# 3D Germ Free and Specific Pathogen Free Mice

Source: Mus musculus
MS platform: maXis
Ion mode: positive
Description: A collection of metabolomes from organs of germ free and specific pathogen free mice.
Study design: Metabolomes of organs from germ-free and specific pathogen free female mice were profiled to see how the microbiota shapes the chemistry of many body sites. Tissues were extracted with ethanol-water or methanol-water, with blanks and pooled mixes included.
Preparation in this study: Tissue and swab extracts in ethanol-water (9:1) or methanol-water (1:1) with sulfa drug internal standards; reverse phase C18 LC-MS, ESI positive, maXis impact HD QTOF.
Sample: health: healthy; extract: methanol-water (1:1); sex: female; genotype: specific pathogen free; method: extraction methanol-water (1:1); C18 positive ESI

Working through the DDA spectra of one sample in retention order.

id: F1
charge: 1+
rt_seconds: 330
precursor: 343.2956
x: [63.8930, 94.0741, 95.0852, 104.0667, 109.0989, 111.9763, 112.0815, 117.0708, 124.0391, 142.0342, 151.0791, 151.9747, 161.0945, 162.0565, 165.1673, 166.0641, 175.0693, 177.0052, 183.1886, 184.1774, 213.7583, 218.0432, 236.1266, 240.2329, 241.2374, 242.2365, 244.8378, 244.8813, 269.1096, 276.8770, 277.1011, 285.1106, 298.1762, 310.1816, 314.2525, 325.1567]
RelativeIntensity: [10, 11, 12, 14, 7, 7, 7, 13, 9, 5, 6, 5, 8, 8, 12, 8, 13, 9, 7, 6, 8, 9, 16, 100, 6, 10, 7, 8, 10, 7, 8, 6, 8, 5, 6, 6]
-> The ion is C19H39N2O3+. Class: Carboxylic acids and derivatives. (p = 0.99).
Peaks:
  240.2329 C15H30NO+ loss of C4H9NO2
  124.0391 C6H6NO2+
  117.0708 C9H9+
  95.0852 C7H11+

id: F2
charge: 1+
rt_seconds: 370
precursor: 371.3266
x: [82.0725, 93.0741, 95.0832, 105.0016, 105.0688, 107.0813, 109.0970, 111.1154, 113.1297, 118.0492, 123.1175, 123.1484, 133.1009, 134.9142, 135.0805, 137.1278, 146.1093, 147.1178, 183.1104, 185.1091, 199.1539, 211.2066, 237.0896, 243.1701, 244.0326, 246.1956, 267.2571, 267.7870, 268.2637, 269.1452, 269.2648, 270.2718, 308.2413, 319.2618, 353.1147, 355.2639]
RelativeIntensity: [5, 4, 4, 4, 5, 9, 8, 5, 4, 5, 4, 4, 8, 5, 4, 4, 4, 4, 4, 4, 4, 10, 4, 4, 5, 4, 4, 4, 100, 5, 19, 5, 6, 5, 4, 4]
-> The ion is C21H43N2O3+. (p = 0.97).
Peaks:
  268.2637 C17H34NO+ loss of C4H9NO2
  243.1701 C12H23N2O3+ loss of C9H20
  211.2066 C14H27O+ loss of C7H16N2O2
  147.1178 C11H15+
  133.1009 C10H13+
  118.0492 C4H8NO3+
  107.0813 C3H11N2O2+

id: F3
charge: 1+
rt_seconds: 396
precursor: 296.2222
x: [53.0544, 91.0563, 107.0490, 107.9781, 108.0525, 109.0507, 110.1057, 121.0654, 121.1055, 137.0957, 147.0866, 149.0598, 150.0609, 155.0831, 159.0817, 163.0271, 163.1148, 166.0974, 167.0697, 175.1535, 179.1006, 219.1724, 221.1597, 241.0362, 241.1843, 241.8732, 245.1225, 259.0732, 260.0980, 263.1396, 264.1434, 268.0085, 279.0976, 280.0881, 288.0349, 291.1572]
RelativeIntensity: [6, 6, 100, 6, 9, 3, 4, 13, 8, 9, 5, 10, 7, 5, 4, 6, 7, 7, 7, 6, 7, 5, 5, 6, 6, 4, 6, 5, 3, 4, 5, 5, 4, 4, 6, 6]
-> The ion is C17H30NO3+. (p = 0.94).
Peaks:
  167.0697 C9H11O3+ loss of C8H19N
  149.0598 C9H9O2+ loss of C8H21NO
  137.0957 C9H13O+ loss of C8H17NO2
  121.0654 C8H9O+ loss of C9H21NO2
  107.0490 C7H7O+ loss of C10H23NO2

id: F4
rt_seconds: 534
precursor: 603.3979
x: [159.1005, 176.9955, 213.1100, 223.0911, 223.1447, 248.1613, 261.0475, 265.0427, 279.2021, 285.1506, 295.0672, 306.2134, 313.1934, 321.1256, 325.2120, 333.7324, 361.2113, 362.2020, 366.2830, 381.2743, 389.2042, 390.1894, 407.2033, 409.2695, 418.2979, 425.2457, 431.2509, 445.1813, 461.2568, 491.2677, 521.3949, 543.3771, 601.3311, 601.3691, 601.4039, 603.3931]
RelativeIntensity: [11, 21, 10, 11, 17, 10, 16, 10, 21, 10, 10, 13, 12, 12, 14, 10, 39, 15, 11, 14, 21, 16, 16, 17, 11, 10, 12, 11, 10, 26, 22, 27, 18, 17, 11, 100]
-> No annotation.

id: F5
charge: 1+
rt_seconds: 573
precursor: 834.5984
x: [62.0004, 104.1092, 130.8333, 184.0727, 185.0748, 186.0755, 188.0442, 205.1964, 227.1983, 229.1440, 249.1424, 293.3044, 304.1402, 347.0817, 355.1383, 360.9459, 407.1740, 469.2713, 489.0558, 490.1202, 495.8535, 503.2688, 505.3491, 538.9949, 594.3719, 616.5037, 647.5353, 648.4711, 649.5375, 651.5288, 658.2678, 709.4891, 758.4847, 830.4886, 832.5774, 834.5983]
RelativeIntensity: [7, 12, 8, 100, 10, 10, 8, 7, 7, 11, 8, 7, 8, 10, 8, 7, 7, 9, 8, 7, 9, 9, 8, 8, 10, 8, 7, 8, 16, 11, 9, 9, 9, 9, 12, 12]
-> PC 40:6, C48H84NO8P, [M+H]+; phosphatidylcholine by its class-specific fragments.
Peaks:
  834.5983 C48H85NO8P+ precursor
  647.5353 C37H76O6P+ loss of C11H9NO2
  616.5037 C35H71NO5P+
  469.2713 C25H42O6P+
  347.0817 C21H16O3P+
  229.1440 C12H21O4+
  184.0727 C5H15NO4P+

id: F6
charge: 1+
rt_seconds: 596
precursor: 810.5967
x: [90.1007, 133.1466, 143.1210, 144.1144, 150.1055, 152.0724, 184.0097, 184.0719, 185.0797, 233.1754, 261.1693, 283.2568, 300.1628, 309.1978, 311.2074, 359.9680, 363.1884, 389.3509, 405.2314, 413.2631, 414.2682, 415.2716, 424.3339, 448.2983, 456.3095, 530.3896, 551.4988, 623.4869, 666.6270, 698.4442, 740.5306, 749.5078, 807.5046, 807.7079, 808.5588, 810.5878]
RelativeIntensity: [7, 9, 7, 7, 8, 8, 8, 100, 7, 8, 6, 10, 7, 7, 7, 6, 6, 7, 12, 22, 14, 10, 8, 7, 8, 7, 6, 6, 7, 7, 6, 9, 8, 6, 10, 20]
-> Lipid: PC 38:4 (C46H84NO8P, [M+H]+).
Peaks:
  456.3095 C21H47NO7P+
  448.2983 C26H43NO3P+
  405.2314 C26H31NO3+•
  261.1693 C13H25O5+
  233.1754 C12H25O4+
  185.0797 C9H13O4+
  184.0719 C9H12O4+•

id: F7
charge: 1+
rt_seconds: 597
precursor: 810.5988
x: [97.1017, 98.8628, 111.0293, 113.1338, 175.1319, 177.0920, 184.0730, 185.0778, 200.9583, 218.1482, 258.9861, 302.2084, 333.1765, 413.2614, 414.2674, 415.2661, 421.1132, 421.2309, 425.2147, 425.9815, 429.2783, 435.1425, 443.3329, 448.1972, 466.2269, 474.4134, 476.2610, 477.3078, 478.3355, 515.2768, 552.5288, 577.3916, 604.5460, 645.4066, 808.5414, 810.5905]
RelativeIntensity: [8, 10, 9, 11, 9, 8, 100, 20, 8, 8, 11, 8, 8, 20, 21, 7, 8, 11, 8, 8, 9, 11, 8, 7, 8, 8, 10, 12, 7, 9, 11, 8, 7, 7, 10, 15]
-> phosphatidylcholine; PC 38:4; C46H84NO8P; [M+H]+.
Peaks:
  604.5460 C35H75NO4P+
  515.2768 C26H44O8P+
  474.4134 C27H56NO5+
  443.3329 C32H43O+
  184.0730 C5H15NO4P+
  177.0920 C11H13O2+
  175.1319 C9H19O3+
  111.0293 C2H7O5+
  97.1017 C7H13+

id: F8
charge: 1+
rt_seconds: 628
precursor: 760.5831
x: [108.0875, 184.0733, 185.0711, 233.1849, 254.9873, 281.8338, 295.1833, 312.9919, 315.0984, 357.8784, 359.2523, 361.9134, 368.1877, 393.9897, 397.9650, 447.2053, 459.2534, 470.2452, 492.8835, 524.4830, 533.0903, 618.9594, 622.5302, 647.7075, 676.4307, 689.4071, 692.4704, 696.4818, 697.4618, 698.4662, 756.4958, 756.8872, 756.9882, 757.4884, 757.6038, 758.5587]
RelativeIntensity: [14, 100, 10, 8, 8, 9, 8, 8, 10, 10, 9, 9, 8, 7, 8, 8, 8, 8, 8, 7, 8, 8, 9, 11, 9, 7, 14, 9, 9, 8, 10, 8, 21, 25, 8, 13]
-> [M+H]+ of PC 34:1, C42H82NO8P (rule-based lipid annotation).
Peaks:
  622.5302 C38H73NO3P+ loss of C4H10O5
  315.0984 C14H20O6P+
  184.0733 C5H15NO4P+
